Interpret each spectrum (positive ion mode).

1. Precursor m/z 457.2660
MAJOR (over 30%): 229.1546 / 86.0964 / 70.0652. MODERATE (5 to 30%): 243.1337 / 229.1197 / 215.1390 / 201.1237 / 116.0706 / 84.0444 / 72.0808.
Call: Ion C21H37N4O7+, likely [M+H]+ of C21H36N4O7; structure open. Estimated probability 0.99. Elutes at 137 s.
Assigned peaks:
  243.1337 C11H19N2O4+
  229.1546 C11H21N2O3+
  215.1390 C10H19N2O3+
  201.1237 C9H17N2O3+
  116.0706 C5H10NO2+
  86.0964 C5H12N+
  84.0444 C4H6NO+
  72.0808 C4H10N+
  70.0652 C4H8N+

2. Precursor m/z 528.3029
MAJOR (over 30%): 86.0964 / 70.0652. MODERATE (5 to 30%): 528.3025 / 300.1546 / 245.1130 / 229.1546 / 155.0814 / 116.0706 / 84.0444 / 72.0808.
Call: Ion C24H42N5O8+, likely [M+H]+ of C24H41N5O8; structure open. Estimated probability 0.95. Elutes at 138 s.
Assigned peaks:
  528.3025 precursor
  300.1546 C13H22N3O5+
  245.1130 C10H17N2O5+
  229.1546 C11H21N2O3+
  155.0814 C7H11N2O2+
  116.0706 C5H10NO2+
  86.0964 C5H12N+
  84.0444 C4H6NO+
  72.0808 C4H10N+
  70.0652 C4H8N+

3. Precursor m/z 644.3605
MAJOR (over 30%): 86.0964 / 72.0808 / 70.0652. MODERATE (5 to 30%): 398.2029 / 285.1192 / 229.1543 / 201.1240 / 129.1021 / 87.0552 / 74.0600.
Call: Ion C28H50N7O10+, likely [M+H]+ of C28H49N7O10; structure open. Estimated probability 0.94. Elutes at 138 s.
Assigned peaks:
  285.1192 C11H17N4O5+
  229.1543 C11H21N2O3+
  201.1240 C9H17N2O3+
  129.1021 C6H13N2O+
  87.0552 C3H7N2O+
  86.0964 C5H12N+
  74.0600 C3H8NO+
  72.0808 C4H10N+
  70.0652 C4H8N+

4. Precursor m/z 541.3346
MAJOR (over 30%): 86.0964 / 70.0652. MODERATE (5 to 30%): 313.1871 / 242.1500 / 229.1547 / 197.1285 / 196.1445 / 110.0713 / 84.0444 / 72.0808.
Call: Ion C25H45N6O7+, likely [M+H]+ of C25H44N6O7; structure open. Class: Polypeptides. Estimated probability 0.90. Elutes at 138 s.
Assigned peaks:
  313.1871 C14H25N4O4+
  242.1500 C11H20N3O3+
  229.1547 C11H21N2O3+
  197.1285 C10H17N2O2+
  196.1445 C10H18N3O+
  110.0713 C5H8N3+
  86.0964 C5H12N+
  84.0444 C4H6NO+
  72.0808 C4H10N+
  70.0652 C4H8N+

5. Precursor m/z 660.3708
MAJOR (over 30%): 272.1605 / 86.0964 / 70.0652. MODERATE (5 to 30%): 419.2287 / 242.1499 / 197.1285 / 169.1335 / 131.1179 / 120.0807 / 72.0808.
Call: Ion C32H50N7O8+, likely [M+H]+ of C32H49N7O8; structure open. Class: Polypeptides. Estimated probability 0.91. Elutes at 141 s.
Candidates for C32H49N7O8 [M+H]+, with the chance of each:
  0.15 CC(C)CC(N)C(=O)NC(CCC(N)=O)C(=O)NC(Cc1ccccc1)C(=O)N1CCCC1C(=O)NC(C(=O)NCC(=O)O)C(C)C (in silico)
  0.85 none of these
Assigned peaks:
  419.2287 C21H31N4O5+
  272.1605 C12H22N3O4+
  242.1499 C11H20N3O3+
  197.1285 C10H17N2O2+
  169.1335 C9H17N2O+
  131.1179 C6H15N2O+
  120.0807 C8H10N+
  86.0964 C5H12N+
  72.0808 C4H10N+
  70.0652 C4H8N+

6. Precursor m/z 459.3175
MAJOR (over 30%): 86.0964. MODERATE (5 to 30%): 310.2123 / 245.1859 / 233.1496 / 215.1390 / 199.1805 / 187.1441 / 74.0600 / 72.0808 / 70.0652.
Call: Ion C22H43N4O6+, likely [M+H]+ of C22H42N4O6; structure open. Estimated probability 0.95. Elutes at 142 s.
Assigned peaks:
  310.2123 C16H28N3O3+
  245.1859 C12H25N2O3+
  233.1496 C10H21N2O4+
  215.1390 C10H19N2O3+
  199.1805 C11H23N2O+
  187.1441 C9H19N2O2+
  86.0964 C5H12N+
  74.0600 C3H8NO+
  72.0808 C4H10N+
  70.0652 C4H8N+

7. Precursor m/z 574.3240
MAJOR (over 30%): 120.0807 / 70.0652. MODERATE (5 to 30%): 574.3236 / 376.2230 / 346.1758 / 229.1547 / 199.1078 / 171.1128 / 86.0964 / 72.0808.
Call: Ion C29H44N5O7+, likely [M+H]+ of C29H43N5O7; structure open. Class: Polypeptides. Estimated probability 0.99. Elutes at 143 s.
Assigned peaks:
  574.3236 precursor
  376.2230 C20H30N3O4+
  346.1758 C18H24N3O4+
  229.1547 C11H21N2O3+
  199.1078 C9H15N2O3+
  171.1128 C8H15N2O2+
  120.0807 C8H10N+
  86.0964 C5H12N+
  72.0808 C4H10N+
  70.0652 C4H8N+

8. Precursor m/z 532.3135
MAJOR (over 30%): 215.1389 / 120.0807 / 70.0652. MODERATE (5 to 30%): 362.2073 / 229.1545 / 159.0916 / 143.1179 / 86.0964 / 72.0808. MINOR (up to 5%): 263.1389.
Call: Ion C27H42N5O6+, likely [M+H]+ of C27H41N5O6; structure open. Class: Polypeptides. Estimated probability 0.97. Elutes at 144 s.
Candidates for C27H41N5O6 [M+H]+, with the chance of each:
  0.18 CCC(C)C(NC(=O)CN)C(=O)NC(Cc1ccccc1)C(=O)N1CCCC1C(=O)NC(C(=O)O)C(C)C (in silico)
  0.82 none of these
Assigned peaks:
  362.2073 C19H28N3O4+
  229.1545 C11H21N2O3+
  215.1389 C10H19N2O3+
  159.0916 C10H11N2+
  143.1179 C7H15N2O+
  120.0807 C8H10N+
  86.0964 C5H12N+
  72.0808 C4H10N+
  70.0652 C4H8N+

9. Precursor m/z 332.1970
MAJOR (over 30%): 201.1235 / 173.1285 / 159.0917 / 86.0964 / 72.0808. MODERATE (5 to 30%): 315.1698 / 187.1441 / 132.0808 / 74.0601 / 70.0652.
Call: Ion formula probably C18H26N3O3+. Class: Carboxylic acids and derivatives. Estimated probability 0.68. Elutes at 147 s.
Candidates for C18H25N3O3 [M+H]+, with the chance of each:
  0.09 COC(=O)C(CC(C)C)NC(=O)C(N)Cc1c[nH]c2ccccc12
  0.04 CCC(C)C(NC(=O)C(N)Cc1c[nH]c2ccccc12)C(=O)OC (in silico)
  0.87 none of these
Assigned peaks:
  315.1698 C18H23N2O3+ (NH3 lost)
  201.1235 C9H17N2O3+
  187.1441 C9H19N2O2+
  173.1285 C8H17N2O2+
  159.0917 C10H11N2+
  132.0808 C9H10N+
  86.0964 C5H12N+
  74.0601 C3H8NO+
  72.0808 C4H10N+
  70.0652 C4H8N+

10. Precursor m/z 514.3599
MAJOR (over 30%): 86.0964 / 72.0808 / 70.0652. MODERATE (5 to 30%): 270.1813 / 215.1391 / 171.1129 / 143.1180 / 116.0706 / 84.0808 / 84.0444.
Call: Ion C25H48N5O6+, likely [M+H]+ of C25H47N5O6; structure open. Estimated probability 0.96. Elutes at 148 s.
Assigned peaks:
  270.1813 C13H24N3O3+
  215.1391 C10H19N2O3+
  171.1129 C8H15N2O2+
  143.1180 C7H15N2O+
  116.0706 C5H10NO2+
  86.0964 C5H12N+
  84.0808 C5H10N+
  84.0444 C4H6NO+
  72.0808 C4H10N+
  70.0652 C4H8N+

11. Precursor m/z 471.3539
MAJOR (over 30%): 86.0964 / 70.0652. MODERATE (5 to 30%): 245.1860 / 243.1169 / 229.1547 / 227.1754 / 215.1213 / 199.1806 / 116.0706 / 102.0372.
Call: Ion C24H47N4O5+, likely [M+H]+ of C24H46N4O5; structure open. Estimated probability 0.96. Elutes at 148 s.
Assigned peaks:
  245.1860 C12H25N2O3+
  243.1169 C19H15+
  229.1547 C11H21N2O3+
  227.1754 C12H23N2O2+
  199.1806 C11H23N2O+
  116.0706 C5H10NO2+
  86.0964 C5H12N+
  70.0652 C4H8N+

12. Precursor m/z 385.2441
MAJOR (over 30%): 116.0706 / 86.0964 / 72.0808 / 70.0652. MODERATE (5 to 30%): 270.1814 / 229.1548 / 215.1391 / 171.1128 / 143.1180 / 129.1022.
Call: Ion C18H33N4O5+, likely [M+H]+ of C18H32N4O5; structure open. Estimated probability 0.99. Elutes at 153 s.
Assigned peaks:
  270.1814 C13H24N3O3+
  229.1548 C11H21N2O3+
  215.1391 C10H19N2O3+
  171.1128 C8H15N2O2+
  143.1180 C7H15N2O+
  129.1022 C6H13N2O+
  116.0706 C5H10NO2+
  86.0964 C5H12N+
  72.0808 C4H10N+
  70.0652 C4H8N+

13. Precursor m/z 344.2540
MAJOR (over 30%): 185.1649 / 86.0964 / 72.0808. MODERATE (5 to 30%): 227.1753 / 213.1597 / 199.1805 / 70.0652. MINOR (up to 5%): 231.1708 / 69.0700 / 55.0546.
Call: Composition C17H34N3O4+; not identified further. Class: Polypeptides. Estimated probability 1.00. Elutes at 154 s.
Assigned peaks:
  227.1753 C12H23N2O2+
  213.1597 C11H21N2O2+
  199.1805 C11H23N2O+
  185.1649 C10H21N2O+
  86.0964 C5H12N+
  72.0808 C4H10N+
  70.0652 C4H8N+

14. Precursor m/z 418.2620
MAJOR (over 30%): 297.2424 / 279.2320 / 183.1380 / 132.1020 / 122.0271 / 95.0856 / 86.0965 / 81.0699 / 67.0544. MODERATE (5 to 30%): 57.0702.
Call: Ion C21H40NO5S+, likely [M+H]+ of C21H39NO5S; structure open. Estimated probability 0.89. Elutes at 160 s.
Assigned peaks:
  297.2424 C18H33O3+
  279.2320 C18H31O2+
  183.1380 C11H19O2+
  132.1020 C6H14NO2+
  122.0271 C3H8NO2S+
  95.0856 C7H11+
  86.0965 C5H12N+
  81.0699 C6H9+
  67.0544 C5H7+
  57.0702 C4H9+

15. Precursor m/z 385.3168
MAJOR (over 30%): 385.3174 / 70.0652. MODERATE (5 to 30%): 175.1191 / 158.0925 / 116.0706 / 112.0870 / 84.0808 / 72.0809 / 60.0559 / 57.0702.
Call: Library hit: C14:0 N-Acyl Arginine; C20H40N4O3; [M+H]+; CCCCCCCCCCCCCC(=O)NC(CCCN=C(N)N)C(=O)O. Chain, branch and double-bond positions are not determined. Elutes at 165 s.
Assigned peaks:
  385.3174 precursor
  175.1191 C6H15N4O2+
  158.0925 C6H12N3O2+
  116.0706 C5H10NO2+
  112.0870 C5H10N3+
  72.0809 C4H10N+
  70.0652 C4H8N+
  57.0702 C4H9+

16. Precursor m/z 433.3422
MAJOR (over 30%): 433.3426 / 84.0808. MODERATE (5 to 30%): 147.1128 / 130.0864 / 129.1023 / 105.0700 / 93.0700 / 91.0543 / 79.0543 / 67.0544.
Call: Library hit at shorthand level: FA 20:4 amide of lysine | C26H44N2O3 | [M+H]+. The chain is known only by its carbons and double bonds. Elutes at 169 s.
Assigned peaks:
  433.3426 precursor
  147.1128 C6H15N2O2+
  130.0864 C6H12NO2+
  129.1023 C6H13N2O+
  105.0700 C8H9+
  93.0700 C7H9+
  91.0543 C7H7+
  84.0808 C5H10N+
  79.0543 C6H7+
  67.0544 C5H7+

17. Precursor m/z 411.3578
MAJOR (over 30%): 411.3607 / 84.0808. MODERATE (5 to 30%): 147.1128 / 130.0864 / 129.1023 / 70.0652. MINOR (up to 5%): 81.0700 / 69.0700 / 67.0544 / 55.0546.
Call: FA 18:1 amide of lysine, C24H46N2O3, [M+H]+ (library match). Elutes at 172 s.
Assigned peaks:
  411.3607 precursor
  147.1128 C6H15N2O2+
  130.0864 C6H12NO2+
  129.1023 C6H13N2O+
  84.0808 C5H10N+
  81.0700 C6H9+
  69.0700 C5H9+
  67.0544 C5H7+
  55.0546 C4H7+

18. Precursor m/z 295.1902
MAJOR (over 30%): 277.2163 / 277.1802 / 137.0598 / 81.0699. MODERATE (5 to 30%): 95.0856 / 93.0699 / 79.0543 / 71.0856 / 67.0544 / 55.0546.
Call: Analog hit: FA 18:2;O3 | [M+H-2H2O]+ | delta +1.9793 | +O -CH2. 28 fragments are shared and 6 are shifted. Ion formula C17H27O4+. The scaffold is a hypothesis. Elutes at 173 s.
Assigned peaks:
  277.1802 C17H25O3+ (H2O lost)
  137.0598 C8H9O2+
  95.0856 C7H11+
  93.0699 C7H9+
  81.0699 C6H9+
  79.0543 C6H7+
  67.0544 C5H7+
  55.0546 C4H7+

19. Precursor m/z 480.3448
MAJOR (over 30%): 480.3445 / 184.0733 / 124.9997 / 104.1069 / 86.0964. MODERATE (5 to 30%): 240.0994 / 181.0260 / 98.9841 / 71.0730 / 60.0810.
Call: Composition C24H51NO6P+; not identified further. Class: Glycerophospholipids. Estimated probability 1.00. Elutes at 177 s.
Assigned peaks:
  480.3445 precursor
  240.0994 C8H19NO5P+
  184.0733 C5H15NO4P+
  181.0260 C5H10O5P+
  124.9997 C2H6O4P+
  104.1069 C5H14NO+
  98.9841 H4O4P+
  86.0964 C5H12N+
  60.0810 C3H10N+

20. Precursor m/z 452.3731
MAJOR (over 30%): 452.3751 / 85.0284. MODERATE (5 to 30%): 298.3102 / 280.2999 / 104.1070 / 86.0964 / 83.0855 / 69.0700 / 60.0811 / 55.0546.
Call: Composition C27H50NO4+; not identified further. Class: Fatty Acyls. Estimated probability 1.00. Elutes at 180 s.
Assigned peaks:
  452.3751 precursor
  298.3102 C19H40NO+
  280.2999 C19H38N+
  104.1070 C5H14NO+
  86.0964 C5H12N+
  85.0284 C4H5O2+
  83.0855 C6H11+
  69.0700 C5H9+
  60.0811 C3H10N+
  55.0546 C4H7+

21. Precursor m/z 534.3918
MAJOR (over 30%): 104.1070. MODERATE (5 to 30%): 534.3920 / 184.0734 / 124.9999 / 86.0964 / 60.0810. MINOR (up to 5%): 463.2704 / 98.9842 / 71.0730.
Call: Composition C28H57NO6P+; not identified further. Class: Glycerophospholipids. Estimated probability 0.99. Elutes at 182 s.
Assigned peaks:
  534.3920 precursor
  184.0734 C5H15NO4P+
  124.9999 C2H6O4P+
  104.1070 C5H14NO+
  86.0964 C5H12N+
  60.0810 C3H10N+

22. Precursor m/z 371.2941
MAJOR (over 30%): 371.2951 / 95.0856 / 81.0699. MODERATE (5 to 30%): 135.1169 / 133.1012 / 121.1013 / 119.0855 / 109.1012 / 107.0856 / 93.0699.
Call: Composition C25H39O2+; not identified further. Class: Steroids and steroid derivatives. Estimated probability 1.00. Elutes at 183 s.
Assigned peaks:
  371.2951 precursor
  135.1169 C10H15+
  133.1012 C10H13+
  121.1013 C9H13+
  119.0855 C9H11+
  109.1012 C8H13+
  107.0856 C8H11+
  95.0856 C7H11+
  93.0699 C7H9+
  81.0699 C6H9+

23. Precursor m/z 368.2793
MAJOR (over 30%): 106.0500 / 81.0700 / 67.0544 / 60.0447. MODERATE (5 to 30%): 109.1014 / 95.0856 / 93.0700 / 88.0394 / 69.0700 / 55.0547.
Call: Composition C21H38NO4+; not identified further. Estimated probability 1.00. Elutes at 184 s.
Assigned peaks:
  109.1014 C8H13+
  106.0500 C3H8NO3+
  95.0856 C7H11+
  93.0700 C7H9+
  88.0394 C3H6NO2+
  81.0700 C6H9+
  69.0700 C5H9+
  67.0544 C5H7+
  60.0447 C2H6NO+
  55.0547 C4H7+

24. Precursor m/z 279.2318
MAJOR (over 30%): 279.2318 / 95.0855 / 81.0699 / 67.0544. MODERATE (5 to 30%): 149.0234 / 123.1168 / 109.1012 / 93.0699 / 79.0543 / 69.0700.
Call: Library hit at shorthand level: FA 18:3 | C18H30O2 | [M+H]+. Double-bond position and branching are not determined. Belongs to fatty acid. Elutes at 185 s.
Assigned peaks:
  279.2318 precursor
  123.1168 C9H15+
  109.1012 C8H13+
  95.0855 C7H11+
  93.0699 C7H9+
  81.0699 C6H9+
  79.0543 C6H7+
  69.0700 C5H9+
  67.0544 C5H7+

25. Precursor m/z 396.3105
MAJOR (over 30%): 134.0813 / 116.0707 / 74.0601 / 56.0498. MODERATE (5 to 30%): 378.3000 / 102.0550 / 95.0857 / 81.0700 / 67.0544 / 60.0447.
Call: Composition C23H42NO4+; not identified further. Class: Carboxylic acids and derivatives. Estimated probability 1.00. Elutes at 191 s.
Assigned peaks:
  378.3000 C23H40NO3+ (H2O lost)
  134.0813 C5H12NO3+
  116.0707 C5H10NO2+
  102.0550 C4H8NO2+
  95.0857 C7H11+
  81.0700 C6H9+
  74.0601 C3H8NO+
  67.0544 C5H7+
  60.0447 C2H6NO+
  56.0498 C3H6N+

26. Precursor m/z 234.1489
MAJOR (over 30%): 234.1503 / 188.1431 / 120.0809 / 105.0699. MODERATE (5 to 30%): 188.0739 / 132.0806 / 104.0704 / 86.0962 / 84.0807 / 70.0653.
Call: Composition C14H20NO2+; not identified further. Estimated probability 0.99. Elutes at 275 s.
Assigned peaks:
  234.1503 precursor
  188.1431 C13H18N+ (CH2O2 lost)
  132.0806 C9H10N+
  120.0809 C8H10N+
  105.0699 C8H9+
  104.0704 C4H10NO2+
  86.0962 C5H12N+
  84.0807 C5H10N+
  70.0653 C4H8N+

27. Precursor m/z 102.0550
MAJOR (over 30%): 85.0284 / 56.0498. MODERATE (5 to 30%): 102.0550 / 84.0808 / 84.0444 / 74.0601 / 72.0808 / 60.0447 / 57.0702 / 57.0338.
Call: Level 3: related to the [M+H-H2O]+ ion of 5-aminopentanoate, NCCCCC(=O)O, with +O -CH2 (+1.9793 Da). 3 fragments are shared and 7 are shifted. That gives C4H8NO2+. The link is tentative. Elutes at 342 s.
Assigned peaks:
  102.0550 precursor
  85.0284 C4H5O2+ (NH3 lost)
  84.0444 C4H6NO+ (H2O lost)
  74.0601 C3H8NO+ (CO lost)
  60.0447 C2H6NO+ (C2H2O lost)
  57.0338 C3H5O+ (CH3NO lost)
  56.0498 C3H6N+ (CH2O2 lost)

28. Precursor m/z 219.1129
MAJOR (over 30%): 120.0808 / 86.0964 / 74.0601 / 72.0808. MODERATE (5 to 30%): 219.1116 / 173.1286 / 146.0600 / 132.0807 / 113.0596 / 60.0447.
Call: Composition C12H15N2O2+; not identified further. Estimated probability 0.98. Elutes at 346 s.
Assigned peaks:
  219.1116 precursor
  146.0600 C9H8NO+ (C3H7NO lost)
  132.0807 C9H10N+ (C3H5NO2 lost)
  120.0808 C8H10N+ (C4H5NO2 lost)
  113.0596 C6H9O2+
  74.0601 C3H8NO+
  72.0808 C4H10N+
  60.0447 C2H6NO+

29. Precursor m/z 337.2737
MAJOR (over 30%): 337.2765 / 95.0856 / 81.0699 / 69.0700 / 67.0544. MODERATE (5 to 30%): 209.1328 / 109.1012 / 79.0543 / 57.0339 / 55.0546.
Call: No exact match. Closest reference: MG 18:1 ([M+H-H2O]+ 339.2894), shifted by -2.0157 (-H2). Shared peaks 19, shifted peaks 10. Ion formula C21H37O3+. The link is tentative. Elutes at 347 s.
Assigned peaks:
  337.2765 precursor
  109.1012 C8H13+
  95.0856 C7H11+
  81.0699 C6H9+
  79.0543 C6H7+
  69.0700 C5H9+
  67.0544 C5H7+
  57.0339 C3H5O+
  55.0546 C4H7+

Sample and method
Source: Mus musculus
Instrument: Q Exactive
Sample metadata: material: small intestine tissue; setting: duodenum; distance from anus: 50 cm; method: C8 reverse phase, positive mode, Q Exactive ddMS2; treatment: Trypanosoma cruzi infection; health: Chagas disease; time: 89 days post infection
Project: Mice GIMap Small-Intestine Positive
Accession: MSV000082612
